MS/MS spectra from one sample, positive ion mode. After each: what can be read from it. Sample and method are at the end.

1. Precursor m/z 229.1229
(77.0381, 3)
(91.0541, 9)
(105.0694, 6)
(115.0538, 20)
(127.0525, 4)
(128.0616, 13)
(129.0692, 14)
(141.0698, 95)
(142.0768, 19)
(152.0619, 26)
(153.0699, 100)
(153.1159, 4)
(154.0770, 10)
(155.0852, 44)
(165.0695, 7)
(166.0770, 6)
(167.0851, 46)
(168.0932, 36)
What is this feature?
Ion formula C15H17O2+; adduct and structure open. Estimated probability 1.00. Observed at 3.4 min.
Peak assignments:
  91.0541: C7H7+ (C8H10O2 lost)
  105.0694: C8H9+ (C7H8O2 lost)
  115.0538: C9H7+ (C6H10O2 lost)
  128.0616: C10H8+•
  129.0692: C10H9+ (C5H8O2 lost)
  141.0698: C11H9+ (C4H8O2 lost)
  142.0768: C11H10+•
  152.0619: C12H8+•
  153.0699: C12H9+ (C3H8O2 lost)
  155.0852: C12H11+ (C3H6O2 lost)
  165.0695: C13H9+ (C2H8O2 lost)
  167.0851: C13H11+ (C2H6O2 lost)
  168.0932: C13H12+•

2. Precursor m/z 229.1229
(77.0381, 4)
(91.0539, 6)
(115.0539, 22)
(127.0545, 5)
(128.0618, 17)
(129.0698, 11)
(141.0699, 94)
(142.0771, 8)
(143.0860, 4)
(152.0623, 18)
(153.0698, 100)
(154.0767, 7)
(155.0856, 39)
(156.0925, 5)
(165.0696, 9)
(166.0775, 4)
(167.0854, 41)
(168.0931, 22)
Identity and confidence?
Ion formula C15H17O2+; adduct and structure open. Estimated probability 1.00. Observed at 3.4 min.
Peak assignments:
  91.0539: C7H7+ (C8H10O2 lost)
  115.0539: C9H7+ (C6H10O2 lost)
  127.0545: C10H7+ (C5H10O2 lost)
  128.0618: C10H8+•
  129.0698: C10H9+ (C5H8O2 lost)
  141.0699: C11H9+ (C4H8O2 lost)
  143.0860: C11H11+ (C4H6O2 lost)
  152.0623: C12H8+•
  153.0698: C12H9+ (C3H8O2 lost)
  155.0856: C12H11+ (C3H6O2 lost)
  165.0696: C13H9+ (C2H8O2 lost)
  167.0854: C13H11+ (C2H6O2 lost)
  168.0931: C13H12+•

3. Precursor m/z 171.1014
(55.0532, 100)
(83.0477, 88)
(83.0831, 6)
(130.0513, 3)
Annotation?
Ion formula C9H15O3+; adduct and structure open. Possibly formed in the source. Estimated probability 0.99. Observed at 3.4 min.
Peak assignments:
  55.0532: C4H7+ (C5H8O3 lost)
  83.0477: C5H7O+ (C4H8O2 lost)

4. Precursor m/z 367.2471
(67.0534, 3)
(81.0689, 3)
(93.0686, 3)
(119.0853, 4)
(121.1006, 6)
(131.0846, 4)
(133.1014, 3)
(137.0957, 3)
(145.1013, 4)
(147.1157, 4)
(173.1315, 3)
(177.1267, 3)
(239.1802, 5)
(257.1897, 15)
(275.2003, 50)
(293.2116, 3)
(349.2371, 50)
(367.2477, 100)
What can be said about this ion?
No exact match. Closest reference: FA 18:2;O3 ([M+H-H2O]+ 311.2217), shifted by +56.0262 (+C3H4O). 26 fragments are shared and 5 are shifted. That gives C21H35O5+. Treat the relationship as a lead only. Observed at 3.5 min.
Peak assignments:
  67.0534: C5H7+
  81.0689: C6H9+
  93.0686: C7H9+
  119.0853: C9H11+
  121.1006: C9H13+
  131.0846: C10H11+
  133.1014: C10H13+
  137.0957: C9H13O+
  145.1013: C11H13+
  147.1157: C11H15+
  173.1315: C13H17+ (C8H18O5 lost)
  177.1267: C12H17O+ (C9H18O4 lost)
  239.1802: C18H23+ (C3H12O5 lost)
  257.1897: C18H25O+ (C3H10O4 lost)
  275.2003: C18H27O2+ (C3H8O3 lost)
  293.2116: C18H29O3+ (C3H6O2 lost)
  349.2371: C21H33O4+ (H2O lost)
  367.2477: C21H35O5+ (precursor)

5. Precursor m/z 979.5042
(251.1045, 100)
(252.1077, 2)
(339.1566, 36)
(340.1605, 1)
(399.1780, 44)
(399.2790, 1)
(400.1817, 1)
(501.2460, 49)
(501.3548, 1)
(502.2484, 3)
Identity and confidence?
Not annotated. Observed at 3.4 min.

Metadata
Species: Thapsia garganica
Preparation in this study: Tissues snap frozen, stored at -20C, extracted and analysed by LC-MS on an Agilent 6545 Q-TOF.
Project: Thapsia Chemical Defense
Keywords: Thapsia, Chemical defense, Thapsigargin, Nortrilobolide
